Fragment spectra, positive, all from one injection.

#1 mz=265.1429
m/z 247.1327=7.8 [C15H19O3+ (H2O lost)] 229.1222=3.4 [C15H17O2+ (2 H2O lost)] 223.0965=15.5 205.0859=6.4 165.0547=57.4 152.0788=4.5 151.0754=100.0 [C9H11O2+]
Call: [M+H]+ of C15H20O4. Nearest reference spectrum Gamma-CEHC, Cc1c(C)c(O)cc2c1OC(C)(CCC(=O)O)CC2; the fit is partial, so an isomer is as likely. tR 3.6 min.

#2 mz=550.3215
m/z 374.2906=21.6 [C20H40NO5+] 356.2797=15.0 [C20H38NO4+] 339.2740=8.3 338.2688=100.0 [C20H36NO3+] 332.1163=4.8 320.2584=31.6 [C20H34NO2+] 240.1962=7.2 [C14H26NO2+] 228.1963=3.0 149.1324=3.1 147.1168=3.0 141.0183=3.9 135.1167=3.5 133.1014=3.6 121.1011=4.7 [C9H13+] 107.0854=3.5 95.0856=3.8 93.0700=4.7 [C7H9+] 85.0284=3.0 81.0700=5.1 [C6H9+] 69.0702=3.3 67.0546=3.5 62.0605=61.5 [C2H8NO+]
Call: Ion formula C26H48NO11+; adduct and structure open. tR 3.5 min.

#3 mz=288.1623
m/z 288.1620=19.5 [C14H26NO3S+ precursor] 271.1359=78.2 [C14H23O3S+ (NH3 lost)] 225.0945=20.6 [C12H17O2S+ (C2H9NO lost)] 211.1328=34.0 [C12H19O3+ (C2H7NS lost)] 193.1223=100.0 [C12H17O2+ (C2H9NOS lost)] 175.1117=74.2 [C12H15O+] 165.1274=16.5 [C11H17O+] 165.0732=18.2 157.1013=23.4 [C12H13+] 151.1117=36.4 [C10H15O+] 147.1168=53.1 [C11H15+] 135.0803=45.4 [C9H11O+] 133.1011=76.7 [C10H13+] 133.0648=28.8 [C9H9O+] 131.0855=24.0 [C10H11+] 117.0698=21.4 [C9H9+] 109.0648=18.6 [C7H9O+] 107.0855=21.6 [C8H11+] 107.0491=17.3 [C7H7O+] 105.0698=23.8 [C8H9+] 97.0648=20.5 [C6H9O+] 95.0491=23.9 [C6H7O+] 93.0699=21.9 [C7H9+] 91.0542=21.0 [C7H7+] 84.0808=18.7 [C5H10N+] 83.0856=22.9 [C6H11+] 83.0492=22.6 [C5H7O+] 81.0700=17.4 [C6H9+]
Call: Precursor ion composition C14H26NO3S+; no structure assigned. tR 3.1 min.

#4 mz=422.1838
m/z 422.1837=4.2 [C18H32NO8S+ precursor] 405.1591=3.8 246.1521=30.7 [C12H24NO2S+] 230.1287=6.7 229.1256=94.3 [C12H21O2S+] 169.1224=5.5 [C10H17O2+] 151.1117=22.6 [C10H15O+] 141.0732=4.8 [C8H13S+] 141.0181=3.5 133.1011=32.3 [C10H13+] 123.1168=9.0 [C9H15+] 113.0232=4.1 [C5H5O3+] 110.1044=4.1 109.1012=100.0 [C8H13+] 107.0855=20.8 [C8H11+] 105.0699=4.4 [C8H9+] 93.0698=4.1 [C7H9+] 91.0542=4.1 [C7H7+] 85.0285=6.4 [C4H5O2+] 81.0700=5.8 [C6H9+] 69.0702=4.8 [C5H9+] 67.0546=6.7 [C5H7+]
Call: Level 4: C18H32NO8S+. tR 3.5 min.

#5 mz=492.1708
m/z 439.1233=22.7 [C20H23O11+ (2 H2O + NH3 lost)] 421.1122=12.8 [C20H21O10+ (H9NO3 lost)] 320.1484=6.9 [C17H22NO5+] 300.1154=4.9 299.1116=56.6 [C14H19O7+] 282.1042=7.8 281.1014=100.0 [C14H17O6+] 263.1273=13.0 [C15H19O4+] 263.0912=23.1 [C14H15O5+] 245.1166=4.9 [C15H17O3+] 240.0947=6.1 239.0912=83.5 [C12H15O5+] 235.0959=7.6 [C13H15O4+] 221.1553=6.8 221.0808=68.0 [C12H13O4+] 220.1369=17.1 206.0816=5.2 [C11H12NO3+] 205.1054=6.3 204.1131=12.5 203.1430=5.0 [C14H19O+] 203.1098=44.7 179.0701=32.1 [C10H11O3+] 143.1067=6.7 [C8H15O2+] 141.0175=6.8 [C6H5O4+] 135.0803=5.4 [C9H11O+] 125.0960=15.5 [C8H13O+] 97.1012=9.8 [C7H13+] 85.0283=7.8 [C4H5O2+]
Call: C20H30NO13+; most likely C20H26O13 as [M+NH4]+. No structure assigned. tR 3.3 min.

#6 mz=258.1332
m/z 258.1331=48.2 [C12H20NO5+ precursor] 240.1228=13.4 [C12H18NO4+ (H2O lost)] 212.1282=41.2 [C11H18NO3+ (CH2O2 lost)] 198.1124=14.7 194.1175=56.8 [C11H16NO2+ (CH2O2 + H2O lost)] 166.1227=6.6 148.0604=89.2 [C5H10NO4+] 147.0765=7.6 141.0910=8.7 137.0960=6.1 132.1019=12.1 [C6H14NO2+] 130.0499=100.0 [C5H8NO3+] 127.0388=8.2 [C6H7O3+] 126.0551=12.3 [C6H8NO2+] 119.0855=6.5 [C9H11+] 111.0804=21.8 [C7H11O+] 102.0549=27.8 [C4H8NO2+] 99.0804=6.1 [C6H11O+] 99.0440=15.8 [C5H7O2+] 96.0443=7.7 [C5H6NO+] 95.0855=14.0 86.0965=60.0 [C5H12N+] 84.0445=39.8 [C4H6NO+] 83.0856=45.1 [C6H11+] 72.0810=7.2 69.0702=8.8 [C5H9+] 61.0401=6.7 55.0547=22.0
Call: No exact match. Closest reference: Glu-C6:0, CCCCCC(=O)NC(CCC(=O)O)C(=O)O ([M+H]+ 246.1336), shifted by +12.0000 (+C). (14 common, 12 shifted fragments) Likely C12H19NO5, observed as [M+H]+. Treat the relationship as a lead only. tR 3.0 min.

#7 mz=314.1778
m/z 314.1784=12.8 [C16H28NO3S+ precursor] 297.1513=8.3 [C16H25O3S+ (NH3 lost)] 255.0685=25.3 173.1327=6.5 [C13H17+] 171.0475=42.5 [C8H11O2S+] 159.1170=19.7 [C12H15+] 157.1012=6.1 [C12H13+] 153.0369=20.9 [C8H9OS+] 147.1169=3.6 145.1012=6.4 [C11H13+] 133.1012=7.0 [C10H13+] 131.0856=13.7 [C10H11+] 129.0699=4.0 [C10H9+] 127.0577=3.9 119.0856=11.2 [C9H11+] 117.0699=11.3 [C9H9+] 107.0855=6.4 [C8H11+] 105.0699=9.3 [C8H9+] 97.0649=4.1 [C6H9O+] 95.0855=5.0 [C7H11+] 93.0700=11.0 [C7H9+] 91.0542=12.5 [C7H7+] 85.0285=100.0 [C4H5O2+] 81.0700=8.4 [C6H9+] 79.0544=10.5 [C6H7+] 71.0495=4.6 [C4H7O+] 67.0546=5.0 [C5H7+] 60.0812=3.8
Call: Formula only (level 4): ion C16H28NO3S+; adduct uncertain. tR 3.5 min.

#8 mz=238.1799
m/z 238.1799=100.0 [C14H24NO2+ precursor] 220.1696=61.8 [C14H22NO+ (H2O lost)] 220.0972=22.6 219.1384=15.7 193.0860=49.8 192.1749=24.4 [C13H22N+ (CH2O2 lost)] 161.1326=16.0 [C12H17+ (C2H7NO2 lost)] 159.1169=24.2 [C12H15+ (C2H9NO2 lost)] 134.0965=25.2 133.1012=19.7 [C10H13+] 131.0856=15.8 126.0547=24.5 121.1013=16.2 [C9H13+] 119.0852=24.0 [C9H11+] 109.1012=28.8 [C8H13+] 109.0649=17.4 [C7H9O+] 107.0854=28.2 [C8H11+] 105.0699=18.4 [C8H9+] 95.0855=48.4 [C7H11+] 94.0652=16.7 93.0698=30.7 [C7H9+] 91.0543=23.3 [C7H7+] 85.0285=23.4 [C4H5O2+] 81.0701=25.9 [C6H9+] 79.0544=22.1 [C6H7+] 70.0655=20.6 67.0546=15.8 [C5H7+] 61.0401=20.2
Call: Ion formula C14H24NO2+; adduct and structure open. tR 3.2 min.

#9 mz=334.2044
m/z 334.2039=50.1 [C16H32NO4S+ precursor] 317.1777=100.0 [C16H29O4S+ (NH3 lost)] 299.1672=31.0 [C16H27O3S+ (H2O + NH3 lost)] 243.1131=24.4 239.1641=95.6 [C14H23O3+ (C2H9NOS lost)] 221.1537=50.3 [C14H21O2+] 193.1585=23.3 [C13H21O+] 175.1481=41.1 [C13H19+] 161.1323=56.1 [C12H17+] 133.1012=16.9 [C10H13+] 131.1065=26.7 [C7H15O2+] 129.0545=17.6 [C6H9O3+] 127.0753=44.3 [C7H11O2+] 123.0804=35.6 [C8H11O+] 119.0854=18.6 [C9H11+] 113.0960=92.6 [C7H13O+] 109.0648=33.5 [C7H9O+] 107.0491=42.6 [C7H7O+] 105.0698=21.9 [C8H9+] 99.0804=72.3 [C6H11O+] 95.0855=76.9 [C7H11+] 93.0699=25.0 [C7H9+] 91.0541=16.3 [C7H7+] 85.1012=56.0 [C6H13+] 85.0285=17.4 [C4H5O2+] 81.0700=70.2 [C6H9+] 79.0543=41.2 [C6H7+] 71.0858=51.0 [C5H11+]
Call: Precursor ion composition C16H32NO4S+; no structure assigned. tR 3.4 min.

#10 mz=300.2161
m/z 300.2162=100.0 [C16H30NO4+ precursor] 258.0724=8.2 257.0696=19.9 241.1435=64.4 [C13H21O4+ (C3H9N lost)] 231.0908=12.6 213.0799=11.9 158.1179=8.3 [C8H16NO2+] 140.1436=11.1 [C9H18N+] 133.1011=8.3 [C10H13+] 130.0652=20.2 [C9H8N+] 125.0964=16.8 [C8H13O+] 119.0854=9.4 [C9H11+] 117.0548=9.4 [C5H9O3+] 109.1014=8.1 [C8H13+] 107.0854=7.3 [C8H11+] 99.0441=35.0 [C5H7O2+] 97.1012=42.3 [C7H13+] 95.0855=12.6 [C7H11+] 93.0697=7.8 [C7H9+] 85.0285=16.0 [C4H5O2+] 83.0858=9.7 [C6H11+] 81.0701=14.8 [C6H9+] 76.0395=10.9 [C2H6NO2+] 69.0703=9.4 [C5H9+] 67.0546=7.8 [C5H7+] 61.0402=10.2 60.0812=11.9 [C3H10N+] 55.0547=18.2 [C4H7+]
Call: Level 4: C16H29NO4 | [M+H]+. tR 3.4 min.

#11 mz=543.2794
m/z 350.2401=10.3 349.2376=100.0 [C21H33O4+] 331.2269=78.6 [C21H31O3+] 313.2149=32.2 [C21H29O2+] 301.2148=20.5 [C20H29O2+] 295.2045=27.7 [C21H27O+] 289.2160=76.5 [C19H29O2+] 287.2011=15.9 [C19H27O2+] 283.2060=13.5 [C20H27O+] 271.2053=74.5 [C19H27O+] 253.1951=47.3 [C19H25+] 175.1122=16.6 [C12H15O+] 161.0962=10.5 [C11H13O+] 159.1169=12.5 [C12H15+] 159.0289=22.1 [C6H7O5+] 157.1008=14.9 [C12H13+] 147.1171=14.1 [C11H15+] 145.1012=10.6 [C11H13+] 141.0182=91.7 [C6H5O4+] 133.1012=8.8 [C10H13+] 131.0341=8.6 [C5H7O4+] 121.1010=10.0 [C9H13+] 107.0857=14.6 [C8H11+] 105.0700=9.1 [C8H9+] 95.0855=10.9 [C7H11+] 93.0700=8.8 [C7H9+] 85.0285=19.8 [C4H5O2+] 81.0701=9.8 [C6H9+]
Call: C27H43O11+; most likely C27H42O11 as [M+H]+. No structure assigned. Class: Steroids and steroid derivatives. tR 3.7 min.
Chance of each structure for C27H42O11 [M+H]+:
  CC12CCC(OC3OC(C(=O)O)C(O)C(O)C3O)CC1CCC1C2C(=O)CC2(C)C1CCC2(O)C(O)CO 0.16
  Cortolone-3-glucuronide, CC12CC(OC3OC(C(=O)O)C(O)C(O)C3O)CCC1CCC1C2C(=O)CC2(C)C1CCC2(O)C(O)CO 0.07
  CC12CCC(O)CC1CCC1C2C(O)CC2(C)C1CCC2(O)C(=O)COC1OC(C(=O)O)C(O)C(O)C1O 0.04
  other 0.73

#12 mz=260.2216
m/z 260.2218=48.6 [C14H30NO3+ precursor] 243.2148=7.7 242.2115=100.0 [C14H28NO2+ (H2O lost)] 242.1207=7.5 225.2045=6.4 224.2010=89.5 [C14H26NO+ (2 H2O lost)] 207.1749=4.0 189.1638=8.5 [C14H21+ (H9NO3 lost)] 147.1169=3.7 133.1013=5.2 [C10H13+] 123.1168=4.9 [C9H15+] 121.1013=3.4 119.0856=4.1 [C9H11+] 109.1012=10.3 [C8H13+] 107.0855=3.7 97.1012=9.5 [C7H13+] 95.0855=10.7 [C7H11+] 93.0699=3.7 83.0856=8.7 [C6H11+] 81.0700=9.6 [C6H9+] 70.0655=4.2 [C4H8N+] 69.0702=9.9 [C5H9+] 67.0546=4.3 [C5H7+] 55.0547=4.4 [C4H7+]
Call: C14H30NO3+; most likely C14H29NO3 as [M+H]+. No structure assigned. Class: Fatty Acyls. tR 3.6 min.

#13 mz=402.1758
m/z 267.0899=3.9 243.0904=6.5 225.1107=3.8 225.0797=7.8 192.1101=7.5 191.1066=100.0 [C12H15O2+] 173.0961=14.9 [C12H13O+] 163.1119=3.3 163.0754=3.2 149.0957=3.1 149.0597=10.0 [C9H9O2+] 147.1166=3.9 146.1048=3.1 145.1012=44.2 [C11H13+] 135.0441=13.5 [C8H7O2+] 131.0854=4.8 [C10H11+] 131.0494=3.2 123.0440=5.8 [C7H7O2+] 119.0856=5.8 [C9H11+] 117.0701=5.5 [C9H9+] 114.0662=17.2 105.0699=9.0 [C8H9+] 93.0699=3.6 91.0542=13.1 [C7H7+] 85.0286=7.1 [C4H5O2+] 81.0700=3.5 79.0545=5.0 [C6H7+] 69.0702=4.8 [C5H9+]
Call: C18H28NO9+; most likely C18H24O9 as [M+NH4]+. No structure assigned. tR 3.1 min.

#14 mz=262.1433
m/z 262.1436=32.0 [C15H20NO3+ precursor] 245.1361=6.5 244.1331=90.2 [C15H18NO2+ (H2O lost)] 226.1228=37.6 [C15H16NO+ (2 H2O lost)] 209.0962=9.3 [C15H13O+ (2 H2O + NH3 lost)] 208.1119=4.6 [C15H14N+ (3 H2O lost)] 200.1432=19.8 [C14H18N+ (CH2O3 lost)] 198.1277=15.4 [C14H16N+ (CH2O2 + H2O lost)] 184.1099=12.7 183.1170=100.0 [C14H15+ (CH5NO3 lost)] 181.1011=9.8 [C14H13+ (CH7NO3 lost)] 171.0804=4.9 [C12H11O+ (C3H9NO2 lost)] 168.0936=4.8 167.0853=4.3 [C13H11+ (C2H9NO3 lost)] 157.1013=6.2 [C12H13+] 155.0855=27.8 [C12H11+] 143.0855=16.7 [C11H11+] 141.0697=20.0 [C11H9+] 131.0854=6.7 [C10H11+] 129.0697=13.7 [C10H9+] 117.0699=7.8 [C9H9+] 109.0889=5.0 105.0699=9.1 [C8H9+] 98.0965=5.1 [C6H12N+] 96.0807=5.7 [C6H10N+] 94.0321=8.9 91.0542=58.1 [C7H7+] 77.0058=8.8
Call: C15H20NO3+; most likely C15H19NO3 as [M+H]+. No structure assigned. tR 3.1 min.

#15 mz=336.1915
m/z 336.1908=11.6 [C17H26N3O4+ precursor] 275.1416=3.6 261.1597=6.2 [C15H21N2O2+ (C2H5NO2 lost)] 234.1676=3.1 233.1648=36.2 [C14H21N2O+] 223.1077=20.5 [C11H15N2O3+] 130.0498=5.1 [C5H8NO3+] 125.0961=8.8 [C8H13O+] 121.0841=3.6 120.0808=100.0 [C8H10N+] 114.0662=57.8 [C4H8N3O+] 86.0965=69.0 [C5H12N+] 85.0285=4.1 [C4H5O2+]
Call: C17H26N3O4+; most likely C17H25N3O4 as [M+H]+. No structure assigned. Class: Polypeptides. tR 3.0 min.
Chance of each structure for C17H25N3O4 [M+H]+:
  Ile-Phe-Gly, CCC(C)C(N)C(=O)NC(Cc1ccccc1)C(=O)NCC(=O)O 0.48
  other 0.52

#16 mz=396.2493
m/z 396.2493=65.9 [C20H34N3O5+ precursor] 379.2228=25.7 [C20H31N2O5+ (NH3 lost)] 353.2436=24.6 [C19H33N2O4+ (HNCO lost)] 336.2167=14.0 [C19H30NO4+ (CH4N2O lost)] 277.1429=24.5 [C16H21O4+] 203.1279=28.1 [C10H19O4+] 203.1099=6.8 192.1385=5.2 [C12H18NO+] 185.1170=6.9 [C10H17O3+] 175.1118=21.4 [C12H15O+] 157.1222=22.0 [C9H17O2+] 157.1018=7.3 [C12H13+] 157.0496=12.9 [C7H9O4+] 147.1168=19.8 [C11H15+] 144.1018=12.9 [C7H14NO2+] 139.1116=15.6 [C9H15O+] 133.1011=100.0 [C10H13+] 131.0854=9.3 [C10H11+] 130.0862=7.3 [C6H12NO2+] 119.0855=6.3 [C9H11+] 107.0855=4.6 [C8H11+] 105.0699=23.2 [C8H9+] 97.1012=4.6 [C7H13+] 93.0699=6.7 [C7H9+] 91.0542=11.1 [C7H7+] 87.0554=16.9 [C3H7N2O+] 85.0285=96.6 [C4H5O2+] 60.0812=24.5 [C3H10N+]
Call: Formula C20H33N3O5 ([M+H]+), rings plus double bonds: 6. No structure assigned. tR 3.1 min.

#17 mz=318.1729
m/z 318.1732=15.8 [C15H28NO4S+ precursor] 301.1465=47.1 [C15H25O4S+ (NH3 lost)] 241.1436=71.9 [C13H21O4+ (C2H7NS lost)] 223.1330=100.0 [C13H19O3+ (C2H9NOS lost)] 205.1226=86.7 [C13H17O2+] 195.1380=29.2 [C12H19O2+] 187.1119=45.6 [C13H15O+] 177.1276=56.1 [C12H17O+] 171.0632=19.8 170.0601=66.0 169.1020=16.0 [C13H13+] 166.0866=11.8 [C9H12NO2+] 163.1120=14.7 [C11H15O+] 159.1169=66.0 [C12H15+] 149.1325=13.1 [C11H17+] 148.0759=14.2 145.1011=27.8 [C11H13+] 135.1169=37.7 [C10H15+] 133.1009=18.9 [C10H13+] 121.1010=12.3 [C9H13+] 121.0648=24.4 [C8H9O+] 107.0858=11.6 [C8H11+] 107.0492=16.7 [C7H7O+] 95.0856=26.4 [C7H11+] 93.0700=23.1 [C7H9+] 91.0542=13.7 [C7H7+] 81.0700=36.2 [C6H9+] 67.0546=14.3 [C5H7+]
Call: Precursor ion composition C15H28NO4S+; no structure assigned. tR 3.5 min.

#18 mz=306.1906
m/z 288.1638=16.3 271.1533=18.8 [C14H23O5+ (H2O + NH3 lost)] 253.1428=22.5 [C14H21O4+ (2 H2O + NH3 lost)] 243.1592=53.0 [C13H23O4+ (CH5NO2 lost)] 229.1437=29.4 [C12H21O4+ (C2H7NO2 lost)] 225.1488=71.1 [C13H21O3+ (CH7NO3 lost)] 211.1334=21.0 [C12H19O3+ (C2H9NO3 lost)] 207.1380=24.3 [C13H19O2+ (CH9NO4 lost)] 203.0704=25.8 183.1381=100.0 [C11H19O2+] 182.0484=42.7 171.1168=13.4 [C13H15+] 171.0842=13.4 165.1276=36.2 [C11H17O+] 161.1333=14.9 [C12H17+] 147.1169=44.4 [C11H15+] 123.0804=28.3 [C8H11O+] 121.1012=16.0 [C9H13+] 120.0809=17.2 118.0860=14.8 115.0390=16.0 [C5H7O3+] 101.0598=17.9 [C5H9O2+] 95.0856=35.9 [C7H11+] 87.0441=16.9 [C4H7O2+] 85.0285=43.9 [C4H5O2+] 81.0700=39.0 [C6H9+] 72.0811=22.5 67.0546=26.9 [C5H7+]
Call: Ion formula C14H28NO6+; adduct and structure open. tR 3.5 min.

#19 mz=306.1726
m/z 306.1728=17.6 [C14H28NO4S+ precursor] 290.1493=7.5 289.1463=100.0 [C14H25O4S+ (NH3 lost)] 243.1047=32.9 [C12H19O3S+ (C2H9NO lost)] 229.1441=61.6 [C12H21O4+ (C2H7NS lost)] 229.1249=9.1 [C12H21O2S+ (C2H7NO2 lost)] 225.0947=10.0 [C12H17O2S+ (C2H11NO2 lost)] 211.1326=19.3 [C12H19O3+ (C2H9NOS lost)] 201.0943=22.5 [C10H17O2S+] 193.1224=55.8 [C12H17O2+] 185.1170=10.4 [C10H17O3+] 183.1381=9.1 [C11H19O2+] 183.0837=8.1 175.1118=35.7 [C12H15O+] 167.1068=10.6 [C10H15O2+] 165.1275=53.1 [C11H17O+] 157.1011=17.1 [C12H13+] 147.1168=96.6 [C11H15+] 125.0960=8.4 [C8H13O+] 123.1168=12.2 [C9H15+] 121.1011=13.7 [C9H13+] 119.0855=10.3 [C9H11+] 107.0855=8.4 [C8H11+] 105.0699=11.7 [C8H9+] 97.0647=7.8 [C6H9O+] 91.0542=7.4 [C7H7+] 81.0700=18.2 [C6H9+] 61.0111=11.5 [C2H5S+]
Call: The ion is best explained as C14H28NO4S+. tR 3.4 min.

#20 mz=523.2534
m/z 523.2530=46.1 [C27H39O10+ precursor] 347.2232=16.4 330.2144=8.4 329.2108=100.0 [C21H29O3+] 311.1998=23.9 [C21H27O2+] 293.1898=8.0 [C21H25O+] 193.0856=18.1 [C11H13O3+] 175.1116=54.8 [C12H15O+] 173.0962=8.9 [C12H13O+] 159.1169=8.2 [C12H15+] 157.1010=7.5 [C12H13+] 147.1167=24.3 [C11H15+] 145.1010=8.2 [C11H13+] 141.0184=13.6 [C6H5O4+] 135.0806=9.7 [C9H11O+] 133.1012=8.8 [C10H13+] 133.0647=16.2 [C9H9O+] 131.0857=8.4 [C10H11+] 121.1013=8.0 [C9H13+] 119.0855=9.3 [C9H11+] 113.0231=10.8 [C5H5O3+] 109.1012=8.6 [C8H13+] 107.0855=19.7 [C8H11+] 105.0698=11.9 [C8H9+] 95.0854=12.6 [C7H11+] 93.0698=14.0 [C7H9+] 85.0285=21.5 [C4H5O2+] 81.0700=10.6 [C6H9+]
Call: C27H39O10+; most likely C27H38O10 as [M+H]+. No structure assigned. tR 3.4 min.

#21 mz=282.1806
m/z 282.1807=24.6 [C14H24N3O3+ precursor] 264.1707=3.7 [C14H22N3O2+ (H2O lost)] 236.1758=11.6 [C13H22N3O+ (CH2O2 lost)] 156.0768=81.2 [C6H10N3O2+] 110.0713=100.0 [C5H8N3+] 95.0603=4.1 [C5H7N2+] 57.0704=3.5
Call: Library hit: CCCCCCCC(=O)NC(Cc1c[nH]cn1)C(=O)O; C14H23N3O3; [M+H]+. The isomer His-C8:0 (CCCCCCCC(=O)NC(Cc1ncc[nH]1)C(=O)O) fits about as well. tR 3.1 min.

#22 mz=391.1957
m/z 215.0703=10.8 [C13H11O3+] 198.1570=4.0 197.1537=52.0 [C12H21O2+] 179.1431=37.6 [C12H19O+] 167.0341=9.6 [C8H7O4+] 161.1326=15.5 [C12H17+] 151.1485=3.9 150.0268=3.0 149.0234=95.7 [C8H5O3+] 143.0703=64.1 [C7H11O3+] 138.1358=6.0 137.1325=100.0 [C10H17+] 135.1167=8.1 [C10H15+] 133.1010=3.5 125.0597=22.3 [C7H9O2+] 121.1011=8.4 [C9H13+] 119.0858=4.3 [C9H11+] 109.1012=4.1 [C8H13+] 97.0647=4.0 [C6H9O+] 95.0856=14.9 [C7H11+] 85.0286=4.1 [C4H5O2+] 81.0700=18.7 [C6H9+] 71.0858=13.9 [C5H11+] 69.0703=3.1 67.0546=7.7 [C5H7+] 57.0704=12.3 [C4H9+]
Call: C18H31O9+; most likely C18H30O9 as [M+H]+. No structure assigned. tR 3.7 min.

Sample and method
Species: Homo sapiens
Instrument: Q Exactive
Study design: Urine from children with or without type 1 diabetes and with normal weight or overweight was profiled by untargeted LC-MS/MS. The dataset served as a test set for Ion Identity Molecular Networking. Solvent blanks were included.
Sample: method: C18 RP-UHPLC, positive mode, Q Exactive; material: urine; clinical group: no diabetes, overweight
Project: IIN - Seed Urine Data
Tags: Urine, Diabetes, Human
